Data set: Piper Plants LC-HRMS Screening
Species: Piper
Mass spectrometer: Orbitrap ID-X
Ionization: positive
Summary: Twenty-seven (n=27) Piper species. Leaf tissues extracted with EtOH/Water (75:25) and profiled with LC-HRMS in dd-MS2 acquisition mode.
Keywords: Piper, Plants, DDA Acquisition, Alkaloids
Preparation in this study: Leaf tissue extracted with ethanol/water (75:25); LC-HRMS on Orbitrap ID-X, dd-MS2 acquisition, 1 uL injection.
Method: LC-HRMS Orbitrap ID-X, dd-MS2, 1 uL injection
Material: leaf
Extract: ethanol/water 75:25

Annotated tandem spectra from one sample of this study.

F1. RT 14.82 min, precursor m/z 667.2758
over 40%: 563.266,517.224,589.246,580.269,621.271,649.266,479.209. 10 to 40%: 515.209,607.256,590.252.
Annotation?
C37H39N4O8+; most likely C37H38N4O8 as [M+H]+. No structure assigned. Likely class: Tetrapyrroles and derivatives. Estimated probability 0.92.
Possible structures for C37H38N4O8 [M+H]+ (probability): C=CC1=C(C)C2=NC1=CC1=NC(=C(CC)C1=CO)C=C1N=C3C(=C1C)C(=O)OC(O)(C(=O)OC)C3=C1NC(=C2)C(C)C1CCC(=O)OCC 17% | other 83%
Assigned peaks: m/z 479.209 C31H29NO4+• | m/z 580.269 C36H38NO6+ | m/z 621.271 C36H37N4O6+ | m/z 649.266 C37H37N4O7+

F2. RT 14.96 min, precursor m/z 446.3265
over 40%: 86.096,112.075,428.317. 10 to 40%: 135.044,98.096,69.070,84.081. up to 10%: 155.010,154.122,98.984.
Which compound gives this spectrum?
The ion is C27H44NO4+. Estimated probability 0.99.
Assigned peaks: m/z 69.070 C5H9+ | m/z 84.081 C5H10N+ | m/z 86.096 C5H12N+ | m/z 98.096 C6H12N+ | m/z 112.075 C6H10NO+ | m/z 135.044 C8H7O2+ | m/z 154.122 C9H16NO+

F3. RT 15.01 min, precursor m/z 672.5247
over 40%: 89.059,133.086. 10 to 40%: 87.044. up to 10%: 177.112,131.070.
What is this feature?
C34H74NO11+; most likely C34H70O11 as [M+NH4]+. No structure assigned. Likely class: Organooxygen compounds. Estimated probability 0.91.
Possible structures for C34H70O11 [M+NH4]+ (probability): CCCCCCCCCCCCCCOCCOCCOCCOCCOCCOCCOCCOCCOCCOCCO 28% | CCCCCCCCCCCCC(C)OCCOCCOCCOCCOCCOCCOCCOCCOCCOCCO (in silico) 5% | other 67%
Assigned peaks: m/z 87.044 C4H7O2+ | m/z 89.059 C4H9O2+ | m/z 133.086 C6H13O3+ | m/z 177.112 C8H17O4+

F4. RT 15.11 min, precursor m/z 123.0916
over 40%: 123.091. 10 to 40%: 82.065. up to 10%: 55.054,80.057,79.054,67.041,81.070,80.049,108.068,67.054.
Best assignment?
Unassigned.

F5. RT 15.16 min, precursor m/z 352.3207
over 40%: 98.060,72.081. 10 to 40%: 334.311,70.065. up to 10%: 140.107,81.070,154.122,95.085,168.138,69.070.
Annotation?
The ion is C22H42NO2+. Estimated probability 1.00.
Assigned peaks: m/z 69.070 C5H9+ | m/z 70.065 C4H8N+ | m/z 72.081 C4H10N+ | m/z 81.070 C6H9+ | m/z 95.085 C7H11+ | m/z 98.060 C5H8NO+ | m/z 140.107 C8H14NO+ | m/z 154.122 C9H16NO+ | m/z 168.138 C10H18NO+ | m/z 334.311 C22H40NO+

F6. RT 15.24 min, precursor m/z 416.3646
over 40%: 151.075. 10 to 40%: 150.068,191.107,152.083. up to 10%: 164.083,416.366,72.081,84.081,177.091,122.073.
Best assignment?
Not annotated.

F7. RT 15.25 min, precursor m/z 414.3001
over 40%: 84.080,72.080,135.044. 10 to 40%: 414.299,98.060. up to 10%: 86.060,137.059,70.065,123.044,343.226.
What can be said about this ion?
The ion is C26H40NO3+. Likely class: Benzodioxoles. Estimated probability 1.00.
Assigned peaks: m/z 70.065 C4H8N+ | m/z 72.080 C4H10N+ | m/z 84.080 C5H10N+ | m/z 86.060 C4H8NO+ | m/z 98.060 C5H8NO+ | m/z 123.044 C7H7O2+ | m/z 135.044 C8H7O2+ | m/z 137.059 C8H9O2+ | m/z 343.226 C22H31O3+ | m/z 414.299 precursor

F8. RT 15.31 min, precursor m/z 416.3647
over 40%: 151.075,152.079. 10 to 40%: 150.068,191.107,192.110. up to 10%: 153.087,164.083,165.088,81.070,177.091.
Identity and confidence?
Unknown.

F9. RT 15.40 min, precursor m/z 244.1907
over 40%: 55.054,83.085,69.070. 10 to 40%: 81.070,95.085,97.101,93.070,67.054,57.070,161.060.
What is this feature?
The ion is C13H26NO3+. Estimated probability 1.00.
Assigned peaks: m/z 55.054 C4H7+ | m/z 57.070 C4H9+ | m/z 67.054 C5H7+ | m/z 69.070 C5H9+ | m/z 81.070 C6H9+ | m/z 83.085 C6H11+ | m/z 93.070 C7H9+ | m/z 95.085 C7H11+ | m/z 97.101 C7H13+

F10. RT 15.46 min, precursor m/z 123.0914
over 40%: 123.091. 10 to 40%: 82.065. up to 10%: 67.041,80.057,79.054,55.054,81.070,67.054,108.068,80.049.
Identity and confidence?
Not annotated.

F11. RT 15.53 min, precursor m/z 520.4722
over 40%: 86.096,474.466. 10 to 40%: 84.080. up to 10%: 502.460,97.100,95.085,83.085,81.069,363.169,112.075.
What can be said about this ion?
C33H62NO3+; most likely C33H61NO3 as [M+H]+. No structure assigned. Estimated probability 0.70.
Assigned peaks: m/z 84.080 C5H10N+ | m/z 86.096 C5H12N+ | m/z 95.085 C7H11+ | m/z 97.100 C7H13+ | m/z 474.466 C32H60NO+ | m/z 502.460 C33H60NO2+

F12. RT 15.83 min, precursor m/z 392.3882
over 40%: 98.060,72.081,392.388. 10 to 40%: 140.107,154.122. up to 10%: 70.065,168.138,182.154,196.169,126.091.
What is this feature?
The ion is C26H50NO+. Likely class: Pyrrolidines. Estimated probability 1.00.
Assigned peaks: m/z 70.065 C4H8N+ | m/z 72.081 C4H10N+ | m/z 98.060 C5H8NO+ | m/z 140.107 C8H14NO+ | m/z 154.122 C9H16NO+ | m/z 168.138 C10H18NO+ | m/z 182.154 C11H20NO+ | m/z 392.388 precursor

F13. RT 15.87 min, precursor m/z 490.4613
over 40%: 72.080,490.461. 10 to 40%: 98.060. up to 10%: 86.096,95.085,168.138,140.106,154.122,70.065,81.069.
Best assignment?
The ion is best explained as C32H60NO2+.
Assigned peaks: m/z 72.080 C4H10N+ | m/z 86.096 C5H12N+ | m/z 98.060 C5H8NO+ | m/z 490.461 precursor

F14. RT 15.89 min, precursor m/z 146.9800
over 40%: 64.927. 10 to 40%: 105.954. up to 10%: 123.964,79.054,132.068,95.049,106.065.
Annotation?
Unassigned.

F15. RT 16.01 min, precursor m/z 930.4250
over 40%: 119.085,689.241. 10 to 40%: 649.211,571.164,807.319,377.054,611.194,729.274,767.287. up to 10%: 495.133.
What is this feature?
Unassigned.

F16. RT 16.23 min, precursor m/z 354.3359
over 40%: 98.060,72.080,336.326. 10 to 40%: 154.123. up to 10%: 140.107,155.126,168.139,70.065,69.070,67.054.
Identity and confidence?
C22H44NO2+; most likely C22H43NO2 as [M+H]+. No structure assigned. Estimated probability 0.99.
Possible structures for C22H43NO2 [M+H]+ (probability): 12-hydroxy-1-pyrrolidin-1-yloctadecan-1-one, CCCCCCC(O)CCCCCCCCCCC(=O)N1CCCC1 21% | other 79%
Assigned peaks: m/z 69.070 C5H9+ | m/z 70.065 C4H8N+ | m/z 72.080 C4H10N+ | m/z 98.060 C5H8NO+ | m/z 140.107 C8H14NO+ | m/z 154.123 C9H16NO+ | m/z 168.139 C10H18NO+ | m/z 336.326 C22H42NO+

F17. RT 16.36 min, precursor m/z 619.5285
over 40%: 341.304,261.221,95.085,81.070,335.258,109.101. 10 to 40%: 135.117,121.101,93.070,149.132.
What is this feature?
C39H71O5+; most likely C39H70O5 as [M+H]+. No structure assigned. Likely class: Glycerolipids. Estimated probability 0.98.
Assigned peaks: m/z 81.070 C6H9+ | m/z 93.070 C7H9+ | m/z 95.085 C7H11+ | m/z 109.101 C8H13+ | m/z 121.101 C9H13+ | m/z 135.117 C10H15+ | m/z 149.132 C11H17+ | m/z 261.221 C18H29O+ | m/z 335.258 C21H35O3+ | m/z 341.304 C21H41O3+

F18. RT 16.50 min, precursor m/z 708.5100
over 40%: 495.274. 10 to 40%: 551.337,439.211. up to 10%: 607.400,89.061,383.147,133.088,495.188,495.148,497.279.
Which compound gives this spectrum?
Unassigned.

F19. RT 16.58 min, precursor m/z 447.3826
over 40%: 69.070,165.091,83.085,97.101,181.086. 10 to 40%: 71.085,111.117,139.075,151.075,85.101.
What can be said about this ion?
C29H51O3+; most likely C29H50O3 as [M+H]+. No structure assigned. Likely class: Prenol lipids. Estimated probability 0.73.
Possible structures for C29H50O3 [M+H]+ (probability): Tocopherylquinone, CC1=C(C)C(=O)C(CCC(C)(O)CCCC(C)CCCC(C)CCCC(C)C)=C(C)C1=O 28% | Cc1c(O)c(C)c2c(c1CO)OC(C)(CCCC(C)CCCC(C)CCCC(C)C)CC2 13% | CC1=C(C)C2(O)OC(C)(CCCC(C)CCCC(C)CCCC(C)C)CCC2=C(C)C1=O 8% | Cc1c(C)c2c(c(C)c1OO)CCC(C)(CCCC(C)CCCC(C)CCCC(C)C)O2 7% | CC1=C(C)C2=C(CCC(C)(CCCC(C)CCCC(C)CCCC(C)C)O2)C(C)(O)C1=O 7% | other 37%
Assigned peaks: m/z 69.070 C5H9+ | m/z 71.085 C5H11+ | m/z 83.085 C6H11+ | m/z 85.101 C6H13+ | m/z 97.101 C7H13+ | m/z 111.117 C8H15+ | m/z 139.075 C8H11O2+ | m/z 151.075 C9H11O2+ | m/z 165.091 C10H13O2+ | m/z 181.086 C10H13O3+

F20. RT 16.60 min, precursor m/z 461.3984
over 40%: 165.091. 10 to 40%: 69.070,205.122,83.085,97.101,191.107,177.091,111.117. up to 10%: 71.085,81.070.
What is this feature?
The ion is C30H53O3+. Likely class: Prenol lipids. Estimated probability 0.99.
Assigned peaks: m/z 69.070 C5H9+ | m/z 71.085 C5H11+ | m/z 81.070 C6H9+ | m/z 83.085 C6H11+ | m/z 97.101 C7H13+ | m/z 111.117 C8H15+ | m/z 165.091 C10H13O2+ | m/z 177.091 C11H13O2+ | m/z 191.107 C12H15O2+ | m/z 205.122 C13H17O2+

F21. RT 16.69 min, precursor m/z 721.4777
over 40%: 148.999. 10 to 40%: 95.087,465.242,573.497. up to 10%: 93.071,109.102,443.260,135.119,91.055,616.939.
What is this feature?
The ion is C39H71NaO8P+. This ion alone may not settle the call. Estimated probability 0.97.

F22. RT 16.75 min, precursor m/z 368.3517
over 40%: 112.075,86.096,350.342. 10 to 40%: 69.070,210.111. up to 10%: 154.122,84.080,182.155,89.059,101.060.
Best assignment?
C23H46NO2+; most likely C23H45NO2 as [M+H]+. No structure assigned. Likely class: Piperidines. Estimated probability 0.99.
Possible structures for C23H45NO2 [M+H]+ (probability): CCCCCCC(O)CCCCCCCCCCC(=O)N1CCCCC1 (in silico) 12% | CCCCCCCCCCCCCCCC(O)CC(=O)N1CCCCC1 (in silico) 4% | other 84%
Assigned peaks: m/z 69.070 C5H9+ | m/z 84.080 C5H10N+ | m/z 86.096 C5H12N+ | m/z 101.060 C5H9O2+ | m/z 112.075 C6H10NO+ | m/z 154.122 C9H16NO+ | m/z 350.342 C23H44NO+

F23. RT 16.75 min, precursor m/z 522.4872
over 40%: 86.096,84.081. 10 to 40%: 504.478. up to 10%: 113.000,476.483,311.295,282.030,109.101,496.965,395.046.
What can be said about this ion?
Level 4: C33H63NO3 | [M+H]+.
Assigned peaks: m/z 84.081 C5H10N+ | m/z 86.096 C5H12N+ | m/z 476.483 C32H62NO+ | m/z 504.478 C33H62NO2+

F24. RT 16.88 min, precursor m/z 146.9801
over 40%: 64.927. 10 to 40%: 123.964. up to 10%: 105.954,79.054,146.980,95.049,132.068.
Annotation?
Not annotated.

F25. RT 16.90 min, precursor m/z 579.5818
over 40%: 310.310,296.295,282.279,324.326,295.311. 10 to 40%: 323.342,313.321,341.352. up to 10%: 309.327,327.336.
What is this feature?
C37H75N2O2+; most likely C37H74N2O2 as [M+H]+. No structure assigned. Likely class: Fatty Acyls. Estimated probability 0.96.
Assigned peaks: m/z 282.279 C18H36NO+ | m/z 295.311 C19H39N2+ | m/z 296.295 C19H38NO+ | m/z 309.327 C20H41N2+ | m/z 310.310 C20H40NO+ | m/z 313.321 C19H41N2O+ | m/z 323.342 C21H43N2+ | m/z 324.326 C21H42NO+ | m/z 327.336 C20H43N2O+ | m/z 341.352 C21H45N2O+

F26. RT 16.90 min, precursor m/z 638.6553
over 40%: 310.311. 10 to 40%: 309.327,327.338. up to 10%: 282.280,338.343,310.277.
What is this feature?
No confident match or formula.

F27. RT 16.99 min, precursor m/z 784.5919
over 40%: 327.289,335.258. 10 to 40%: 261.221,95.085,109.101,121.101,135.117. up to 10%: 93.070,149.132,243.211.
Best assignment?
[M+NH4]+ of MGDG 17:0_18:3, C44H78O10 (rule-based lipid annotation). Chain lengths come from the fragments; sn-positions and double-bond positions are open.
Assigned peaks: m/z 93.070 C7H9+ | m/z 95.085 C7H11+ | m/z 109.101 C8H13+ | m/z 121.101 C9H13+ | m/z 135.117 C10H15+ | m/z 149.132 C11H17+ | m/z 243.211 C18H27+ | m/z 261.221 C18H29O+ | m/z 327.289 C20H39O3+ | m/z 335.258 C21H35O3+

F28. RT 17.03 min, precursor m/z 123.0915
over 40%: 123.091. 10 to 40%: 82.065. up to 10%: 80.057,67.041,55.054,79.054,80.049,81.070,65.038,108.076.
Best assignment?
Unassigned.

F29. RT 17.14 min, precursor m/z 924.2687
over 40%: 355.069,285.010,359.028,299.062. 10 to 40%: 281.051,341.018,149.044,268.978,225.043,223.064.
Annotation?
Not annotated.

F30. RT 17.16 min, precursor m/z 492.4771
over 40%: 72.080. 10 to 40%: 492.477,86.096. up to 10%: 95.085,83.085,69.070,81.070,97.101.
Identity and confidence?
Ion formula probably C32H62NO2+. Estimated probability 0.68.
Possible structures for C32H61NO2 [M+H]+ (probability): CCCCCCCCCCCCCCCCCC(=O)OC1CC(C)(CC)NC2(CCCCC2)C1C 16% | CCC=CCCCCCCCCC1(CCCCCCCCCCCC)OC2CC(N(C)C)CC2O1 5% | other 79%
Assigned peaks: m/z 72.080 C4H10N+ | m/z 86.096 C5H12N+ | m/z 492.477 precursor

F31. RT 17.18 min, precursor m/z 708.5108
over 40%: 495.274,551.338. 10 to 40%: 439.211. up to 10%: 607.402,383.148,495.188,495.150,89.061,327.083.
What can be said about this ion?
Not annotated.

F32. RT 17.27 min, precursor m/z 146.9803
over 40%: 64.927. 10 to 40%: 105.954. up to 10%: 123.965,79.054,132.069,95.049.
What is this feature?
Unknown.

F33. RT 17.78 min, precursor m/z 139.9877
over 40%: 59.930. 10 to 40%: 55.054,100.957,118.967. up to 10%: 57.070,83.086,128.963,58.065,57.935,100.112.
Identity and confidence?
Not annotated.

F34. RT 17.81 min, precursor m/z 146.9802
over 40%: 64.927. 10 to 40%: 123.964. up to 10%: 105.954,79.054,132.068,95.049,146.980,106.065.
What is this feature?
Not annotated.

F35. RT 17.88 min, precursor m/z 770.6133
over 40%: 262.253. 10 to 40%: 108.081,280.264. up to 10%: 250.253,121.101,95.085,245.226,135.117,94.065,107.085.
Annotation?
[M+H]+ of HexCer 38:2;O3, C44H83NO9. Estimated probability 0.94.
Assigned peaks: m/z 108.081 C7H10N+ | m/z 250.253 C17H32N+ | m/z 262.253 C18H32N+ | m/z 280.264 C18H34NO+

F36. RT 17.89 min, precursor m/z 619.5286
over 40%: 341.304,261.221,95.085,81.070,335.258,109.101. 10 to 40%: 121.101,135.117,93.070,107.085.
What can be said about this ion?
C39H71O5+; most likely C39H70O5 as [M+H]+. No structure assigned. Likely class: Glycerolipids. Estimated probability 0.98.
Assigned peaks: m/z 81.070 C6H9+ | m/z 93.070 C7H9+ | m/z 95.085 C7H11+ | m/z 107.085 C8H11+ | m/z 109.101 C8H13+ | m/z 121.101 C9H13+ | m/z 135.117 C10H15+ | m/z 261.221 C18H29O+ | m/z 335.258 C21H35O3+ | m/z 341.304 C21H41O3+

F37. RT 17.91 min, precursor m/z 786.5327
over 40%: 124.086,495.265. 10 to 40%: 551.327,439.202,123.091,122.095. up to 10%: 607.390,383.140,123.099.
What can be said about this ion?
Unassigned.

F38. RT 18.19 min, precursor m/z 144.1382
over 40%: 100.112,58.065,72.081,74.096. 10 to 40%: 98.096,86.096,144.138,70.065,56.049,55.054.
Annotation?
C8H18NO+; most likely C8H17NO as [M+H]+. No structure assigned. Estimated probability 0.90.
Possible structures for C8H17NO [M+H]+ (probability): 3-(diethylamino)butan-2-one, CCN(CC)C(C)C(C)=O 26% | other 74%
Assigned peaks: m/z 55.054 C4H7+ | m/z 56.049 C3H6N+ | m/z 58.065 C3H8N+ | m/z 70.065 C4H8N+ | m/z 72.081 C4H10N+ | m/z 74.096 C4H12N+ | m/z 86.096 C5H12N+ | m/z 98.096 C6H12N+ | m/z 100.112 C6H14N+ | m/z 144.138 precursor

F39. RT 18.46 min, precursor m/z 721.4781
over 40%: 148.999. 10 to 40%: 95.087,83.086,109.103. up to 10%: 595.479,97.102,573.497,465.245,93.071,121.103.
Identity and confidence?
The ion is C39H71NaO8P+. This ion alone may not settle the call. Estimated probability 0.97.
